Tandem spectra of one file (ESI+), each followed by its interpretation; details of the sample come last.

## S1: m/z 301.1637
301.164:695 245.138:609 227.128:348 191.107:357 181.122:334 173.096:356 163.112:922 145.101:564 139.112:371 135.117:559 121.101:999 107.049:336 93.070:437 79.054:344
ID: Ion formula C15H25O6+; adduct and structure open. Confidence 0.99. Observed at 2.2 min.
Peaks: 79.054 C6H7+ | 93.070 C7H9+ | 107.049 C7H7O+ | 121.101 C9H13+ | 135.117 C10H15+ | 139.112 C9H15O+ | 145.101 C11H13+ | 163.112 C11H15O+ | 173.096 C12H13O+ | 181.122 C11H17O2+ | 191.107 C12H15O2+ | 227.128 C12H19O4+ (C3H6O2 lost) | 245.138 C12H21O5+ (C3H4O lost) | 301.164 precursor

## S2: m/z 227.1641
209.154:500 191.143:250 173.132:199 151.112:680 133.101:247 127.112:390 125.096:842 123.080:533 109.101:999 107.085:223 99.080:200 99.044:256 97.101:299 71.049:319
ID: Ion formula C13H23O3+; adduct and structure open. Confidence 1.00. Observed at 2.2 min.
Peaks: 71.049 C4H7O+ | 97.101 C7H13+ | 99.044 C5H7O2+ | 99.080 C6H11O+ | 107.085 C8H11+ | 109.101 C8H13+ | 123.080 C8H11O+ | 125.096 C8H13O+ | 127.112 C8H15O+ | 133.101 C10H13+ (C3H10O3 lost) | 151.112 C10H15O+ (C3H8O2 lost) | 173.132 C13H17+ (3 H2O lost) | 191.143 C13H19O+ (2 H2O lost) | 209.154 C13H21O2+ (H2O lost)

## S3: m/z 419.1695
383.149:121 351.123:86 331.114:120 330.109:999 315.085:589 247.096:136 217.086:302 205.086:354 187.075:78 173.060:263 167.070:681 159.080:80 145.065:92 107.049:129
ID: Level 3: C22H26O8 | [M+H]+ | syringaresinol or isomer | COc1cc(C2OCC3C(c4cc(OC)c(O)c(OC)c4)OCC23)cc(OC)c1O. Observed at 2.2 min.
Peaks: 107.049 C7H7O+ | 145.065 C10H9O+ | 167.070 C9H11O3+ | 173.060 C11H9O2+ | 187.075 C12H11O2+ | 205.086 C12H13O3+ | 217.086 C13H13O3+ | 247.096 C14H15O4+ | 315.085 C17H15O6+ | 330.109 C18H18O6+• | 351.123 C21H19O5+ (CH8O3 lost)

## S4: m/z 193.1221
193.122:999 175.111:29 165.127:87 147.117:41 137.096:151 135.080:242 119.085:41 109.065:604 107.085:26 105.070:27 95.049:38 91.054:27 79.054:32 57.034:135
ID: Ion formula C12H17O2+; adduct and structure open. Confidence 1.00. Observed at 2.2 min.
Peaks: 57.034 C3H5O+ | 79.054 C6H7+ | 91.054 C7H7+ | 95.049 C6H7O+ (C6H10O lost) | 105.070 C8H9+ (C4H8O2 lost) | 107.085 C8H11+ (C4H6O2 lost) | 109.065 C7H9O+ (C5H8O lost) | 119.085 C9H11+ (C3H6O2 lost) | 135.080 C9H11O+ (C3H6O lost) | 137.096 C9H13O+ (C3H4O lost) | 147.117 C11H15+ (CH2O2 lost) | 165.127 C11H17O+ (CO lost) | 175.111 C12H15O+ (H2O lost) | 193.122 precursor

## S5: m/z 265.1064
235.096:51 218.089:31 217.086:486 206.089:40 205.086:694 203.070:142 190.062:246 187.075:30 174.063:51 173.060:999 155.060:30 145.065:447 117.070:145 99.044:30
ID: Ion formula C14H17O5+; adduct and structure open. Confidence 1.00. Observed at 2.3 min.
Peaks: 117.070 C9H9+ | 145.065 C10H9O+ | 173.060 C11H9O2+ (C3H8O3 lost) | 190.062 C11H10O3+• | 203.070 C12H11O3+ (C2H6O2 lost) | 205.086 C12H13O3+ (C2H4O2 lost) | 217.086 C13H13O3+ (CH4O2 lost) | 235.096 C13H15O4+ (CH2O lost)

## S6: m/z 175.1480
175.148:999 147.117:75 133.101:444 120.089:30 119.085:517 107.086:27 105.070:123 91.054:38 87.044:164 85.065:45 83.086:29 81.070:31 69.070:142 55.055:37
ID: Ion formula C13H19+; adduct and structure open. Confidence 1.00. Observed at 2.3 min.
Candidates for C13H20O [M+H-H2O]+, with the chance of each: 2,5,5-trimethyl-1,3,6,7-tetrahydronaphthalen-2-ol, CC1(O)CC=C2C(=CCCC2(C)C)C1 (12%) | CC1=CC2=CC(O)CC(C)(C)C2CC1 (in silico) (3%) | not listed (85%)
Peaks: 55.055 C4H7+ | 69.070 C5H9+ | 81.070 C6H9+ (C7H10 lost) | 83.086 C6H11+ (C7H8 lost) | 91.054 C7H7+ (C6H12 lost) | 105.070 C8H9+ (C5H10 lost) | 107.086 C8H11+ (C5H8 lost) | 119.085 C9H11+ (C4H8 lost) | 133.101 C10H13+ (C3H6 lost) | 147.117 C11H15+ (C2H4 lost) | 175.148 precursor

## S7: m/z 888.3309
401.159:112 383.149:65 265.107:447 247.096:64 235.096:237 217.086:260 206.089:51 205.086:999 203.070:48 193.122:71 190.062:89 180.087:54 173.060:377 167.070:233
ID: No annotation. Observed at 2.3 min.

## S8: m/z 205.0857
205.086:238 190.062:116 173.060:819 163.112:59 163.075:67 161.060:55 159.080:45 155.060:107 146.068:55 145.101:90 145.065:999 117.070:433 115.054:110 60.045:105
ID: Ion formula C12H13O3+; adduct and structure open. Confidence 1.00. Observed at 2.3 min.
Peaks: 115.054 C9H7+ (C3H6O3 lost) | 117.070 C9H9+ (C3H4O3 lost) | 145.065 C10H9O+ (C2H4O2 lost) | 159.080 C11H11O+ (CH2O2 lost) | 161.060 C10H9O2+ (C2H4O lost) | 163.075 C10H11O2+ (C2H2O lost) | 173.060 C11H9O2+ (CH4O lost) | 190.062 C11H10O3+• | 205.086 precursor

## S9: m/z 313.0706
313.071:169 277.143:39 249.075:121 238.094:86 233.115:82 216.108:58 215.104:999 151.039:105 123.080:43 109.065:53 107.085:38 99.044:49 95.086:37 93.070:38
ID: No annotation. Observed at 2.3 min.

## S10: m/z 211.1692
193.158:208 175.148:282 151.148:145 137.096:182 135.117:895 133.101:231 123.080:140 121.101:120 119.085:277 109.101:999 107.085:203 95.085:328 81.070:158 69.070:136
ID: Level 3: related to the [M+H-H2O]+ ion of 12-Hydroxy lauric acid, O=C(O)CCCCCCCCCCCO, with +C (+12.0000 Da). 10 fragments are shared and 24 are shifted. Ion formula C13H23O2+. The link is tentative. Observed at 2.3 min.
Peaks: 69.070 C5H9+ | 81.070 C6H9+ | 95.085 C7H11+ | 107.085 C8H11+ | 109.101 C8H13+ | 121.101 C9H13+ (C4H10O2 lost) | 123.080 C8H11O+ (C5H12O lost) | 133.101 C10H13+ (C3H10O2 lost) | 135.117 C10H15+ (C3H8O2 lost) | 137.096 C9H13O+ (C4H10O lost) | 151.148 C11H19+ (C2H4O2 lost) | 175.148 C13H19+ (2 H2O lost) | 193.158 C13H21O+ (H2O lost)

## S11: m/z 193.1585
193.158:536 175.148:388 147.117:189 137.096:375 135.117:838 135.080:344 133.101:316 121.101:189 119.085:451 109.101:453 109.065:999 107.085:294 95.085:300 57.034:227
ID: Ion formula C13H21O+; adduct and structure open. Confidence 1.00. Observed at 2.3 min.
Peaks: 57.034 C3H5O+ | 95.085 C7H11+ (C6H10O lost) | 107.085 C8H11+ (C5H10O lost) | 109.065 C7H9O+ (C6H12 lost) | 109.101 C8H13+ (C5H8O lost) | 119.085 C9H11+ (C4H10O lost) | 121.101 C9H13+ (C4H8O lost) | 133.101 C10H13+ (C3H8O lost) | 135.080 C9H11O+ (C4H10 lost) | 135.117 C10H15+ (C3H6O lost) | 137.096 C9H13O+ (C4H8 lost) | 147.117 C11H15+ (C2H6O lost) | 175.148 C13H19+ (H2O lost) | 193.158 precursor

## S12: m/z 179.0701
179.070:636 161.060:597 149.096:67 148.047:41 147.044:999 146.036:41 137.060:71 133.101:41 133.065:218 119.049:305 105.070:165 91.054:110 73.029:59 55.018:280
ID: Coniferyl aldehyde, C10H10O3, [M+H]+, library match (level 2). SMILES C(C=O)=Cc1ccc(O)c(OC)c1. Observed at 2.3 min.
Peaks: 55.018 C3H3O+ | 91.054 C7H7+ benzyl/tropylium | 105.070 C8H9+ (C2H2O3 lost) | 119.049 C8H7O+ (C2H4O2 lost) | 133.065 C9H9O+ (CH2O2 lost) | 137.060 C8H9O2+ (C2H2O lost) | 147.044 C9H7O2+ coumaroyl acylium | 161.060 C10H9O2+ (H2O lost) | 179.070 precursor

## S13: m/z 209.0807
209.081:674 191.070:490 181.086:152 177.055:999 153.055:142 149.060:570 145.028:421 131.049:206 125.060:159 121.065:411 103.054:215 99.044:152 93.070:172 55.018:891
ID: Tentative: Sinapaldehyde (C11H12O4, [M+H]+), c1c(C=CC=O)cc(OC)c(O)c1OC, or a close isomer. Observed at 2.3 min.
Peaks: 55.018 C3H3O+ | 93.070 C7H9+ | 103.054 C8H7+ | 121.065 C8H9O+ (C3H4O3 lost) | 131.049 C9H7O+ (C2H6O3 lost) | 145.028 C9H5O2+ (C2H8O2 lost) | 149.060 C9H9O2+ (C2H4O2 lost) | 153.055 C8H9O3+ (C3H4O lost) | 177.055 C10H9O3+ (CH4O lost) | 191.070 C11H11O3+ (H2O lost) | 209.081 precursor

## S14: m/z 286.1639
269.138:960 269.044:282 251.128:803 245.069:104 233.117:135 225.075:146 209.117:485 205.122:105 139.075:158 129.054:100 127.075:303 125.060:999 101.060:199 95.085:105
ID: Likely formula C14H20O5 ([M+NH4]+, ion C14H24NO5+). Confidence 0.97. Observed at 2.3 min.
Candidates for C14H20O5 [M+NH4]+, with the chance of each: CC1(C2CCC(C3(C)CCC(=O)O3)O2)CCC(=O)O1 (47%) | not listed (53%)
Peaks: 95.085 C7H11+ | 101.060 C5H9O2+ | 125.060 C7H9O2+ | 127.075 C7H11O2+ | 129.054 C6H9O3+ | 139.075 C8H11O2+ | 205.122 C13H17O2+ (CH7NO3 lost) | 209.117 C12H17O3+ (C2H7NO2 lost) | 233.117 C14H17O3+ (2 H2O + NH3 lost) | 251.128 C14H19O4+ (H2O + NH3 lost) | 269.138 C14H21O5+ (NH3 lost)

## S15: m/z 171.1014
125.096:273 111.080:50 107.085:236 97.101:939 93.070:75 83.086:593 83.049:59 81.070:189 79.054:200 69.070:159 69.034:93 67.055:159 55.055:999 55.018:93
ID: Ion formula C9H15O3+; adduct and structure open. Confidence 1.00. Observed at 2.3 min.
Peaks: 55.018 C3H3O+ | 55.055 C4H7+ | 67.055 C5H7+ | 69.034 C4H5O+ | 69.070 C5H9+ | 79.054 C6H7+ (C3H8O3 lost) | 81.070 C6H9+ (C3H6O3 lost) | 83.049 C5H7O+ (C4H8O2 lost) | 83.086 C6H11+ (C3H4O3 lost) | 93.070 C7H9+ (C2H6O3 lost) | 97.101 C7H13+ (C2H2O3 lost) | 107.085 C8H11+ (CH2O2 + H2O lost) | 111.080 C7H11O+ (C2H4O2 lost) | 125.096 C8H13O+ (CH2O2 lost)

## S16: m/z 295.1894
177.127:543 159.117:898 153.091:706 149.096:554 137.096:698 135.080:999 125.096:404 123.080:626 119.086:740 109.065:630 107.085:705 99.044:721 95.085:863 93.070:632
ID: Likely formula C17H26O4 ([M+H]+, ion C17H27O4+). Confidence 0.80. Observed at 2.4 min.
Peaks: 93.070 C7H9+ | 95.085 C7H11+ | 99.044 C5H7O2+ | 107.085 C8H11+ | 109.065 C7H9O+ | 119.086 C9H11+ | 123.080 C8H11O+ | 125.096 C8H13O+ | 135.080 C9H11O+ | 137.096 C9H13O+ | 149.096 C10H13O+ | 153.091 C9H13O2+ | 159.117 C12H15+ | 177.127 C12H17O+

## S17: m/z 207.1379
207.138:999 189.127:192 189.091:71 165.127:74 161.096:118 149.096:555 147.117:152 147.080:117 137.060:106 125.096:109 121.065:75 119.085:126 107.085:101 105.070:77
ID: Ion formula C13H19O2+; adduct and structure open. Confidence 1.00. Observed at 2.4 min.
Peaks: 105.070 C8H9+ | 107.085 C8H11+ | 119.085 C9H11+ (C4H8O2 lost) | 121.065 C8H9O+ (C5H10O lost) | 125.096 C8H13O+ (C5H6O lost) | 137.060 C8H9O2+ (C5H10 lost) | 147.080 C10H11O+ (C3H8O lost) | 147.117 C11H15+ (C2H4O2 lost) | 149.096 C10H13O+ (C3H6O lost) | 161.096 C11H13O+ (C2H6O lost) | 165.127 C11H17O+ (C2H2O lost) | 189.127 C13H17O+ (H2O lost) | 207.138 precursor

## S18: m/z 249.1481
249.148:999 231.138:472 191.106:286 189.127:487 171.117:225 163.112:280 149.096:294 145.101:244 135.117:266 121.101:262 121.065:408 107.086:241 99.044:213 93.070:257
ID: Ion formula C15H21O3+; adduct and structure open. Confidence 1.00. Observed at 2.4 min.
Peaks: 93.070 C7H9+ | 99.044 C5H7O2+ | 107.086 C8H11+ | 121.065 C8H9O+ | 121.101 C9H13+ | 135.117 C10H15+ | 145.101 C11H13+ | 149.096 C10H13O+ | 163.112 C11H15O+ (C4H6O2 lost) | 171.117 C13H15+ (C2H6O3 lost) | 189.127 C13H17O+ (C2H4O2 lost) | 191.106 C12H15O2+ (C3H6O lost) | 231.138 C15H19O2+ (H2O lost) | 249.148 precursor

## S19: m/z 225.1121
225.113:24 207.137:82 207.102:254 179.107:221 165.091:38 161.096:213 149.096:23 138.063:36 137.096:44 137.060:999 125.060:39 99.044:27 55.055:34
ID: Ion formula C12H17O4+; adduct and structure open. Confidence 1.00. Observed at 2.4 min.
Peaks: 137.060 C8H9O2+ (C4H8O2 lost) | 137.096 C9H13O+ (C3H4O3 lost) | 161.096 C11H13O+ (CH2O2 + H2O lost) | 179.107 C11H15O2+ (CH2O2 lost) | 207.102 C12H15O3+ (H2O lost) | 225.113 precursor

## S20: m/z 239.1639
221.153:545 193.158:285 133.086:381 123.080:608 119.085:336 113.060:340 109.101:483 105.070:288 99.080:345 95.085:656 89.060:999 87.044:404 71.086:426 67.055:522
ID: Ion formula C14H23O3+; adduct and structure open. Confidence 1.00. Observed at 2.4 min.
Peaks: 67.055 C5H7+ | 71.086 C5H11+ | 87.044 C4H7O2+ | 95.085 C7H11+ | 99.080 C6H11O+ | 105.070 C8H9+ | 109.101 C8H13+ | 113.060 C6H9O2+ | 119.085 C9H11+ | 123.080 C8H11O+ | 193.158 C13H21O+ (CH2O2 lost) | 221.153 C14H21O2+ (H2O lost)

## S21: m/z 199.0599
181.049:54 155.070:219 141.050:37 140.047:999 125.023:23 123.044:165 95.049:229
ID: Putatively Syringic acid (C9H10O5, [M+H]+): COc1cc(C(=O)O)cc(OC)c1O. Observed at 2.4 min.
Peaks: 95.049 C6H7O+ | 123.044 C7H7O2+ (C2H4O3 lost) | 125.023 C6H5O3+ (C3H6O2 lost) | 140.047 C7H8O3+• | 155.070 C8H11O3+ (CO2 lost) | 181.049 C9H9O4+ (H2O lost)

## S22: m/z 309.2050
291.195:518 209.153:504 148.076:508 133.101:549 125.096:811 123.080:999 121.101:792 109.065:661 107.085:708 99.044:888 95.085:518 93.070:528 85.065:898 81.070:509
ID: Ion formula C18H29O4+; adduct and structure open. Confidence 0.99. Observed at 2.4 min.
Peaks: 81.070 C6H9+ | 85.065 C5H9O+ | 93.070 C7H9+ | 95.085 C7H11+ | 99.044 C5H7O2+ | 107.085 C8H11+ | 109.065 C7H9O+ | 121.101 C9H13+ | 123.080 C8H11O+ | 125.096 C8H13O+ | 133.101 C10H13+ | 209.153 C13H21O2+ | 291.195 C18H27O3+ (H2O lost)

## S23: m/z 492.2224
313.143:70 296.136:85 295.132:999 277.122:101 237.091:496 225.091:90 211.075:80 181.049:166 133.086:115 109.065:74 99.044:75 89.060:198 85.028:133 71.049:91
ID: Likely formula C25H30O9 ([M+NH4]+, ion C25H34NO9+). Confidence 0.92. Observed at 2.4 min.
Peaks: 71.049 C4H7O+ | 85.028 C4H5O2+ | 89.060 C4H9O2+ | 99.044 C5H7O2+ | 109.065 C7H9O+ | 133.086 C6H13O3+ | 181.049 C9H9O4+ | 211.075 C14H11O2+ | 225.091 C15H13O2+ | 237.091 C16H13O2+ | 295.132 C19H19O3+ | 313.143 C19H21O4+

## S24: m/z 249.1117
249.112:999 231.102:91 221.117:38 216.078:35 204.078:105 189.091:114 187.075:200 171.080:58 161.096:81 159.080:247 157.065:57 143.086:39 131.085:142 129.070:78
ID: Ion formula C14H17O4+; adduct and structure open. Confidence 1.00. Observed at 2.4 min.
Peaks: 129.070 C10H9+ | 131.085 C10H11+ | 143.086 C11H11+ | 157.065 C11H9O+ (C3H8O3 lost) | 159.080 C11H11O+ (C3H6O3 lost) | 161.096 C11H13O+ (C3H4O3 lost) | 171.080 C12H11O+ (C2H6O3 lost) | 187.075 C12H11O2+ (C2H6O2 lost) | 189.091 C12H13O2+ (C2H4O2 lost) | 204.078 C12H12O3+• | 216.078 C13H12O3+• | 221.117 C13H17O3+ (CO lost) | 231.102 C14H15O3+ (H2O lost) | 249.112 precursor

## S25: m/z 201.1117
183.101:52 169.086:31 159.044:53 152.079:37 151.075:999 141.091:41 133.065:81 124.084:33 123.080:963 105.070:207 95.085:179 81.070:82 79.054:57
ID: Ion formula C10H17O4+; adduct and structure open. Confidence 1.00. Observed at 2.5 min.
Peaks: 79.054 C6H7+ | 81.070 C6H9+ | 95.085 C7H11+ | 105.070 C8H9+ (C2H8O4 lost) | 123.080 C8H11O+ (C2H6O3 lost) | 133.065 C9H9O+ (CH8O3 lost) | 141.091 C8H13O2+ (C2H4O2 lost) | 151.075 C9H11O2+ (CH6O2 lost) | 183.101 C10H15O3+ (H2O lost)

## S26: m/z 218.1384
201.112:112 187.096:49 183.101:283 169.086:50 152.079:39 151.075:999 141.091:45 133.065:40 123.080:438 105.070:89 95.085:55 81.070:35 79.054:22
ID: Ion formula C10H20NO4+; adduct and structure open. Confidence 1.00. Observed at 2.5 min.
Peaks: 95.085 C7H11+ | 105.070 C8H9+ | 123.080 C8H11O+ (C2H9NO3 lost) | 133.065 C9H9O+ (CH11NO3 lost) | 141.091 C8H13O2+ (C2H7NO2 lost) | 151.075 C9H11O2+ (CH9NO2 lost) | 169.086 C9H13O3+ (CH7NO lost) | 183.101 C10H15O3+ (H2O + NH3 lost) | 187.096 C9H15O4+ (CH5N lost) | 201.112 C10H17O4+ (NH3 lost)

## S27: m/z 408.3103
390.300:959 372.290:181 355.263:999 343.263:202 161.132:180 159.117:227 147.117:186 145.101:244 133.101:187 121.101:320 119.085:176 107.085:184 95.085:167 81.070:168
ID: Likely formula C24H41NO4 ([M+H]+, ion C24H42NO4+). Confidence 0.78. Observed at 2.5 min.
Candidates for C24H41NO4 [M+H]+, with the chance of each: CC(CCC(=O)O)C1CCC2C3CC(N)C4(O)CC(O)CCC4(C)C3CCC12C (19%) | CC(CCC(=O)O)C1CCC2C3C(N)C(O)C4CC(O)CCC4(C)C3CCC12C (in silico) (7%) | CC(CCC(=O)O)C1CCC2C3C(O)CC4CC(O)CCC4(C)C3(N)CCC12C (4%) | not listed (70%)
Peaks: 81.070 C6H9+ | 95.085 C7H11+ | 107.085 C8H11+ | 119.085 C9H11+ | 121.101 C9H13+ | 133.101 C10H13+ | 145.101 C11H13+ | 147.117 C11H15+ | 159.117 C12H15+ | 161.132 C12H17+ | 343.263 C23H35O2+ (CH7NO2 lost) | 355.263 C24H35O2+ (2 H2O + NH3 lost) | 372.290 C24H38NO2+ (2 H2O lost) | 390.300 C24H40NO3+ (H2O lost)

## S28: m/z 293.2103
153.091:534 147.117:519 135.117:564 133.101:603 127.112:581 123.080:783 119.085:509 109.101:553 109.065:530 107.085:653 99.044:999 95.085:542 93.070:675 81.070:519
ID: Ion formula C18H29O3+; adduct and structure open. Confidence 1.00. Observed at 2.5 min.
Peaks: 81.070 C6H9+ | 93.070 C7H9+ | 95.085 C7H11+ | 99.044 C5H7O2+ | 107.085 C8H11+ | 109.065 C7H9O+ | 109.101 C8H13+ | 119.085 C9H11+ | 123.080 C8H11O+ | 127.112 C8H15O+ | 133.101 C10H13+ | 135.117 C10H15+ | 147.117 C11H15+ | 153.091 C9H13O2+

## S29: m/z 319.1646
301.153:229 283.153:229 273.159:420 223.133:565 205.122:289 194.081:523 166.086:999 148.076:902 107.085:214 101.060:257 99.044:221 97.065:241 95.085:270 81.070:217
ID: Likely formula C17H22N2O4 ([M+H]+, ion C17H23N2O4+). Confidence 0.82. Observed at 2.5 min.
Candidates for C17H22N2O4 [M+H]+, with the chance of each: CCc1c(Cc2[nH]c(C(=O)O)c(C)c2CC)[nH]c(C(=O)O)c1C (21%) | not listed (79%)
Peaks: 81.070 C6H9+ | 95.085 C7H11+ | 97.065 C6H9O+ | 99.044 C5H7O2+ | 101.060 C5H9O2+ | 107.085 C8H11+ | 148.076 C9H10NO+ | 166.086 C9H12NO2+ | 194.081 C10H12NO3+ | 205.122 C13H17O2+ | 223.133 C13H19O3+ (C4H4N2O lost) | 273.159 C16H21N2O2+ (CH2O2 lost)

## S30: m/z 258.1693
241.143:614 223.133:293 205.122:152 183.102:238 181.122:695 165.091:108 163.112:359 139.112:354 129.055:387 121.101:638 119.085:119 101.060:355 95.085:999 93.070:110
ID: Ion formula C13H24NO4+; adduct and structure open. Confidence 1.00. Observed at 2.5 min.
Peaks: 93.070 C7H9+ | 95.085 C7H11+ | 101.060 C5H9O2+ | 119.085 C9H11+ | 121.101 C9H13+ | 129.055 C6H9O3+ | 139.112 C9H15O+ | 163.112 C11H15O+ (C2H9NO3 lost) | 165.091 C10H13O2+ (C3H11NO2 lost) | 181.122 C11H17O2+ (C2H7NO2 lost) | 183.102 C10H15O3+ (C3H9NO lost) | 205.122 C13H17O2+ (2 H2O + NH3 lost) | 223.133 C13H19O3+ (H2O + NH3 lost) | 241.143 C13H21O4+ (NH3 lost)

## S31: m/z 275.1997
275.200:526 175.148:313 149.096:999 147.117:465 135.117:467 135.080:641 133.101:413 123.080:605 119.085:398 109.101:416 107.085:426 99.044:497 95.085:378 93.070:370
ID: Ion formula C18H27O2+; adduct and structure open. Confidence 1.00. Observed at 2.5 min.
Peaks: 93.070 C7H9+ | 95.085 C7H11+ | 99.044 C5H7O2+ | 107.085 C8H11+ | 109.101 C8H13+ | 119.085 C9H11+ | 123.080 C8H11O+ | 133.101 C10H13+ | 135.080 C9H11O+ | 135.117 C10H15+ | 147.117 C11H15+ | 149.096 C10H13O+ | 175.148 C13H19+ | 275.200 precursor

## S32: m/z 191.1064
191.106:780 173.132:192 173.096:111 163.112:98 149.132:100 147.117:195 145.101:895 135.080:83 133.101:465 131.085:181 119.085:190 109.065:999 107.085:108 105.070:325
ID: Ion formula C12H15O2+; adduct and structure open. Confidence 1.00. Observed at 2.6 min.
Peaks: 105.070 C8H9+ (C4H6O2 lost) | 107.085 C8H11+ (C4H4O2 lost) | 109.065 C7H9O+ (C5H6O lost) | 119.085 C9H11+ (C3H4O2 lost) | 131.085 C10H11+ (C2H4O2 lost) | 133.101 C10H13+ (C2H2O2 lost) | 135.080 C9H11O+ (C3H4O lost) | 145.101 C11H13+ (CH2O2 lost) | 147.117 C11H15+ (CO2 lost) | 163.112 C11H15O+ (CO lost) | 173.096 C12H13O+ (H2O lost) | 191.106 precursor

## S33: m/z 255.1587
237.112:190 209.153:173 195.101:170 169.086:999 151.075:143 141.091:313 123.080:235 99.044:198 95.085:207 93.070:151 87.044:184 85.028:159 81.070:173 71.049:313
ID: Ion formula C14H23O4+; adduct and structure open. Confidence 1.00. Observed at 2.6 min.
Peaks: 71.049 C4H7O+ | 81.070 C6H9+ | 85.028 C4H5O2+ | 87.044 C4H7O2+ | 93.070 C7H9+ | 95.085 C7H11+ | 99.044 C5H7O2+ | 123.080 C8H11O+ | 141.091 C8H13O2+ | 151.075 C9H11O2+ | 169.086 C9H13O3+ (C5H10O lost) | 195.101 C11H15O3+ (C3H8O lost) | 209.153 C13H21O2+ (CH2O2 lost)

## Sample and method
Source given for the study: environmental samples
Acquired on: Q Exactive
Preparation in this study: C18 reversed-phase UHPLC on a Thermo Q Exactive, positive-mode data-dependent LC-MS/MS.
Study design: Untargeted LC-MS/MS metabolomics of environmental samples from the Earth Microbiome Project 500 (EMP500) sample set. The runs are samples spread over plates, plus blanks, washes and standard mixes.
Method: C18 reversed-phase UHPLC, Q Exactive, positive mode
Data set: EMP 500 Metabolomics
Keywords: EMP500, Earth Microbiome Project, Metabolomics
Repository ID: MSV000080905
